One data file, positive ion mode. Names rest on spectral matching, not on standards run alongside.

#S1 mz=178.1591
{50.9395, 4} / {68.9518, 4} / {129.0643, 5} /
{134.0964, 25} (C9H12N+ loss of C3H8) / {145.0814, 5} / {149.1200, 10} (C10H15N+•) /
{178.1591, 100} (C12H20N+ precursor)
Best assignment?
C12H20N+; most likely C12H19N as [M+H]+. No structure assigned. Confidence 0.96. RT 18.7 min.

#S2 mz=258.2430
{57.0699, 19} (C4H9+) / {58.0652, 3} / {62.0601, 9} (C2H8NO+ loss of C13H24O) /
{71.0855, 7} (C5H11+ loss of C10H21NO2) / {72.0444, 11} (C3H6NO+ loss of C12H26O) / {85.1012, 3} /
{212.2372, 9} (C14H30N+ loss of CH2O2) / {230.2478, 98} (C14H32NO+ loss of CO) / {240.2322, 43} (C15H30NO+ loss of H2O) /
{258.2427, 100} (C15H32NO2+ precursor)
Annotation?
C15H32NO2+; most likely C15H31NO2 as [M+H]+. No structure assigned. Class: Carboxylic acids and derivatives. Confidence 0.93. RT 14.9 min.
Structure candidates for C15H31NO2 [M+H]+, most likely first: 20% CCCCCCCCCCCCN(C=O)CCO (in silico); 80% something else

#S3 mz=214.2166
{55.0542, 2} (C4H7+ loss of C9H21NO) / {57.0698, 24} (C4H9+ loss of C9H19NO) / {60.0707, 2} /
{71.0854, 8} (C5H11+ loss of C8H17NO) / {77.9590, 2} / {85.1010, 4} (C6H13+ loss of C7H15NO) /
{156.0117, 2} / {156.0164, 3} / {167.1644, 2} /
{177.1874, 2} / {190.7844, 2} / {214.2164, 100} (C13H28NO+ precursor)
Annotation?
The ion is C13H28NO+. Confidence 1.00. RT 15.0 min.

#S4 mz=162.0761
{70.0651, 11} (C4H8N+ loss of C2H4O4) / {73.0284, 100} (C3H5O2+ loss of C3H7NO2) / {116.0706, 37} (C5H10NO2+ loss of CH2O2) /
{144.0656, 3} / {162.0761, 9} (C6H12NO4+ precursor)
Annotation?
The ion is C6H12NO4+. Confidence 0.99. RT 19.0 min.

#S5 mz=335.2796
{71.0854, 18} (C5H11+) / {85.1010, 26} (C6H13+) / {89.0596, 100} /
{107.0702, 15} (C4H11O3+) / {133.0858, 43} / {148.0661, 8} /
{148.0709, 12} / {148.0757, 22} / {148.0809, 24} /
{148.0860, 17} / {148.0909, 14} / {148.0958, 11} /
{151.0963, 7} (C6H15O4+ loss of C12H24O) / {177.1121, 14} / {195.1226, 47} (C8H19O5+ loss of C10H20) /
{229.2162, 8} (C14H29O2+ loss of C4H10O3) / {294.2043, 18} / {335.2790, 22} (C18H39O5+ precursor)
Which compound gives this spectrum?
The ion is C18H39O5+. Class: Organooxygen compounds. Possibly formed in the source. Confidence 0.99. RT 14.9 min.

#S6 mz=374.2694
{87.9203, 2} / {175.1077, 2} / {178.8849, 2} /
{202.1229, 2} (C13H16NO+ loss of C10H20O2) / {229.1465, 5} (C15H19NO+•) / {230.1537, 5} (C15H20NO+ loss of C8H16O2) /
{244.1694, 5} (C16H22NO+ loss of C7H14O2) / {245.1774, 3} / {246.1854, 3} (C16H24NO+ loss of C7H12O2) /
{258.1855, 4} (C17H24NO+ loss of C6H12O2) / {272.2007, 7} (C18H26NO+ loss of C5H10O2) / {300.1958, 19} (C19H26NO2+ loss of C4H10O) /
{312.2315, 3} (C21H30NO+ loss of C2H6O2) / {318.2066, 12} (C19H28NO3+ loss of C4H8) / {328.2632, 9} (C22H34NO+ loss of CH2O2) /
{353.1439, 3} / {356.2586, 39} (C23H34NO2+ loss of H2O) / {374.2691, 100} (C23H36NO3+ precursor)
What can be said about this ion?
C23H36NO3+; most likely C23H35NO3 as [M+H]+. No structure assigned. Confidence 0.86. RT 15.4 min.

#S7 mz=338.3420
{67.0541, 6} (C5H7+) / {69.0698, 15} (C5H9+) / {71.0854, 7} (C5H11+) /
{81.0698, 12} (C6H9+) / {83.0854, 16} (C6H11+) / {93.0697, 7} (C7H9+) /
{95.0854, 10} (C7H11+) / {97.1011, 14} (C7H13+) / {107.0854, 6} (C8H11+) /
{109.1010, 8} (C8H13+) / {111.1167, 7} (C8H15+) / {121.1010, 6} (C9H13+) /
{123.1168, 7} (C9H15+) / {135.1167, 6} (C10H15+) / {163.1480, 6} (C12H19+ loss of C10H25NO) /
{303.3047, 18} (C22H39+ loss of H2O + NH3) / {321.3152, 33} (C22H41O+ loss of NH3) / {338.3417, 100} (C22H44NO+ precursor)
Which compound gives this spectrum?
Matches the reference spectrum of FA 22:1 amide: C22H43NO, ion [M+H]+. RT 16.7 min.

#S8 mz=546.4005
{89.0597, 24} / {98.1330, 5} / {118.9768, 4} /
{121.0648, 9} (C8H9O+) / {133.0859, 25} / {165.0910, 10} (C10H13O2+) /
{177.1119, 8} / {180.0354, 4} / {209.1172, 7} (C12H17O3+) /
{247.2056, 13} (C17H27O+) / {291.2318, 19} (C19H31O2+) / {335.2582, 6} /
{377.8508, 5} / {403.2330, 33} (C20H35O8+ loss of C9H21N) / {505.4232, 8} /
{529.3737, 100} (C29H53O8+ loss of NH3) / {530.1125, 5} / {546.4002, 42} (C29H56NO8+ precursor)
Best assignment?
C29H56NO8+; most likely C29H52O8 as [M+NH4]+. No structure assigned. Class: Benzene and substituted derivatives. Confidence 0.96. RT 15.2 min.
Structure candidates for C29H52O8 [M+NH4]+, most likely first: 31% CCCCCCC(C)(C)c1ccc(OCCOCCOCCOCCOCCOCCOCCO)cc1; 15% CCCCCCCCCc1ccc(OCCOCCOCCOCCOCCOCCOCCO)cc1; 5% CCC(C)CCC(CC)c1ccc(OCCOCCOCCOCCOCCOCCOCCO)cc1; 4% CC(C)CCCCCCc1ccc(OCCOCCOCCOCCOCCOCCOCCO)cc1; 45% something else

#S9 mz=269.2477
{67.0541, 18} (C5H7+) / {69.0698, 75} (C5H9+) / {81.0698, 32} (C6H9+ loss of C11H24O2) /
{83.0855, 26} (C6H11+ loss of C11H22O2) / {95.0854, 47} (C7H11+ loss of C10H22O2) / {97.1011, 17} (C7H13+ loss of C10H20O2) /
{107.0855, 20} (C8H11+ loss of C9H22O2) / {109.1011, 100} (C8H13+ loss of C9H20O2) / {111.1167, 17} (C8H15+ loss of C9H18O2) /
{121.1011, 19} (C9H13+ loss of C8H20O2) / {123.1167, 68} (C9H15+ loss of C8H18O2) / {127.1116, 26} (C8H15O+ loss of C9H18O) /
{135.1167, 21} (C10H15+ loss of C7H18O2) / {137.1324, 33} (C10H17+ loss of C7H16O2) / {149.1324, 30} /
{163.1481, 20} / {191.1795, 21} (C14H23+ loss of C3H10O2) / {233.2263, 30} (C17H29+ loss of 2 H2O)
Annotation?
C17H33O2+; most likely C17H32O2 as [M+H]+. No structure assigned. Confidence 0.84. RT 15.0 min.
Structure candidates for C17H32O2 [M+H]+, most likely first: 16% CC(O)CC1C(C)(O)CCC2C(C)(C)CCCC21C; 84% something else

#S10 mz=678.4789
{89.0596, 25} (C4H9O2+) / {133.0860, 21} (C6H13O3+) / {148.0680, 7} /
{148.0730, 9} / {148.0777, 17} / {148.0829, 20} /
{148.0879, 13} / {148.0927, 11} / {148.0975, 9} /
{177.1122, 12} (C8H17O4+) / {247.2059, 11} (C17H27O+) / {291.2321, 26} (C19H31O2+) /
{335.2578, 7} (C21H35O3+) / {537.3135, 8} / {538.3147, 10} /
{608.3950, 15} / {661.4524, 60} (C35H65O11+ loss of NH3) / {678.4774, 100} (C35H68NO11+ precursor)
Best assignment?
C35H68NO11+; most likely C35H64O11 as [M+NH4]+. No structure assigned. Class: Phenol ethers. Confidence 0.90. RT 15.2 min.
Structure candidates for C35H64O11 [M+NH4]+, most likely first: 44% CCCCCCCCCc1ccc(OCCOCCOCCOCCOCCOCCOCCOCCOCCOCCO)cc1; 14% CCCCCCCCCc1ccccc1OCCOCCOCCOCCOCCOCCOCCOCCOCCOCCO; 4% CCCCCCC(C)(C)c1ccc(OCCOCCOCCOCCOCCOCCOCCOCCOCCOCCO)cc1; 3% CCC(C)CCC(CC)c1ccc(OCCOCCOCCOCCOCCOCCOCCOCCOCCOCCO)cc1; 35% something else

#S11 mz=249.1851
{57.0699, 18} (C4H9+ loss of C12H16O2) / {137.0597, 8} (C8H9O2+ loss of C8H16) / {175.1117, 1} /
{193.1223, 48} (C12H17O2+ loss of C4H8) / {249.1847, 100} (C16H25O2+ precursor)
Annotation?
The ion is C16H25O2+. Confidence 1.00. RT 14.9 min.

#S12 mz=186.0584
{56.9648, 2} / {59.9404, 4} / {62.9290, 2} /
{84.9596, 5} / {93.0572, 28} (C6H7N+•) / {100.9669, 6} /
{106.0651, 49} (C7H8N+ loss of CH4O2S) / {117.9696, 3} / {118.9775, 4} /
{121.9662, 3} / {148.0707, 2} / {148.0760, 3} /
{148.0817, 4} / {148.0873, 2} / {148.0928, 2} /
{163.0026, 2} / {168.0475, 10} (C8H10NOS+ loss of H2O) / {186.0581, 100} (C8H12NO2S+ precursor)
What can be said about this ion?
C8H12NO2S+; most likely C8H11NO2S as [M+H]+. No structure assigned. Class: Pyridines and derivatives. Confidence 0.91. RT 19.4 min.
Structure candidates for C8H11NO2S [M+H]+, most likely first: 10% 3-(2-methylsulfonylethyl)pyridine, CS(=O)(=O)CCc1cccnc1; 90% something else

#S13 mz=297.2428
{69.0698, 27} (C5H9+) / {81.0699, 15} (C6H9+) / {95.0855, 36} (C7H11+) /
{109.1011, 59} (C8H13+ loss of C10H20O3) / {121.1012, 24} (C9H13+ loss of C9H20O3) / {123.1166, 15} (C9H15+ loss of C9H18O3) /
{137.0961, 27} (C9H13O+ loss of C9H20O2) / {148.0691, 13} / {148.0740, 16} /
{148.0792, 27} / {148.0846, 25} / {148.0896, 14} /
{148.0945, 13} / {149.1324, 14} (C11H17+ loss of C7H16O3) / {203.1793, 16} (C15H23+ loss of C3H10O3) /
{243.2106, 12} (C18H27+ loss of 3 H2O) / {261.2213, 18} (C18H29O+ loss of 2 H2O) / {279.2320, 100} (C18H31O2+ loss of H2O)
Best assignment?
The ion is C18H33O3+. Confidence 0.99. RT 14.7 min.

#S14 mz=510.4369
{89.0596, 48} / {115.1101, 12} / {127.0792, 12} /
{133.0861, 30} / {283.1750, 21} (C12H27O7+) / {413.1398, 12} /
{465.6959, 16} / {493.4098, 100} (C27H57O7+ loss of NH3) / {510.4353, 14} (C27H60NO7+ precursor)
What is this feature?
C27H60NO7+; most likely C27H56O7 as [M+NH4]+. No structure assigned. Class: Organooxygen compounds. Confidence 0.91. RT 16.1 min.
Structure candidates for C27H56O7 [M+NH4]+, most likely first: 51% CCCCCCCCCCCCCCCOCCOCCOCCOCCOCCOCCO; 49% something else

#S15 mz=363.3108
{71.0854, 21} (C5H11+) / {85.1011, 10} (C6H13+) / {89.0596, 100} /
{111.1167, 6} (C8H15+) / {123.0807, 7} (C8H11O+) / {133.0859, 56} /
{166.0362, 7} / {177.1122, 18} / {195.1227, 36} (C8H19O5+ loss of C12H24) /
{257.0411, 6} / {258.7771, 6} / {272.3009, 6} /
{276.2478, 5} / {304.9412, 6} / {363.3103, 30} (C20H43O5+ precursor)
What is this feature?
C20H43O5+; most likely C20H42O5 as [M+H]+. No structure assigned. Class: Organooxygen compounds. Confidence 0.95. RT 15.4 min.
Structure candidates for C20H42O5 [M+H]+, most likely first: 30% 3,6,9,12-Tetraoxatetracosan-1-ol, CCCCCCCCCCCCOCCOCCOCCOCCO; 8% 2-[2-[2-(2-dodecan-2-yloxyethoxy)ethoxy]ethoxy]ethanol, CCCCCCCCCCC(C)OCCOCCOCCOCCO; 62% something else

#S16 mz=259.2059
{107.0854, 9} (C8H11+ loss of C10H16O) / {119.0854, 9} (C9H11+ loss of C9H16O) / {121.1010, 7} (C9H13+ loss of C9H14O) /
{125.0959, 7} (C8H13O+ loss of C10H14) / {135.1168, 6} (C10H15+ loss of C8H12O) / {147.1167, 6} (C11H15+ loss of C7H12O) /
{148.0649, 7} / {148.0697, 6} / {148.0745, 8} /
{148.0797, 12} / {148.0848, 9} / {148.0896, 6} /
{149.0959, 15} (C10H13O+ loss of C8H14) / {163.1116, 28} (C11H15O+ loss of C7H12) / {173.1326, 6} (C13H17+ loss of C5H10O) /
{199.1480, 7} (C15H19+ loss of C3H8O) / {241.1949, 21} (C18H25+ loss of H2O) / {259.2055, 100} (C18H27O+ precursor)
Best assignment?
The ion is C18H27O+. Confidence 1.00. RT 15.1 min.

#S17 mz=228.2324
{57.0698, 12} (C4H9+ loss of C10H21NO) / {60.0443, 21} (C2H6NO+ loss of C12H24) / {71.0854, 3} (C5H11+ loss of C9H19NO) /
{71.9823, 1} / {89.0663, 1} / {99.1086, 1} /
{106.0648, 1} / {123.9889, 1} / {228.2321, 100} (C14H30NO+ precursor)
What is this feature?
C14H30NO+; most likely C14H29NO as [M+H]+. No structure assigned. Confidence 0.91. RT 15.1 min.
Structure candidates for C14H29NO [M+H]+, most likely first: 48% N-dodecylacetamide, CCCCCCCCCCCCNC(C)=O; 52% something else

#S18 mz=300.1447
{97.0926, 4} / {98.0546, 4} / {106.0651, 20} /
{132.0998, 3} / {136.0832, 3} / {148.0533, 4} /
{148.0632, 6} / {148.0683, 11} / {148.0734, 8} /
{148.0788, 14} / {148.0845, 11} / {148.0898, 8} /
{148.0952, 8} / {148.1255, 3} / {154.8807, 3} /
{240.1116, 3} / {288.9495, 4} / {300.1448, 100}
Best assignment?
No confident match or formula. RT 18.9 min.

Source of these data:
Source: Escherichia coli
MS platform: Orbitrap Fusion Lumos
Preparation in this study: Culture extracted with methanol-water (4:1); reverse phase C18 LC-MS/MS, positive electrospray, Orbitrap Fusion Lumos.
Material: bacterial culture
Genotype: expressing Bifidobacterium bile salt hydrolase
Strain: BL21(DE3)
Treatment: untreated
Extract: methanol-water (4:1)
Method: C18 reverse phase, positive ESI, Orbitrap Fusion Lumos
Bile acid set: conjugated (TG)
Project: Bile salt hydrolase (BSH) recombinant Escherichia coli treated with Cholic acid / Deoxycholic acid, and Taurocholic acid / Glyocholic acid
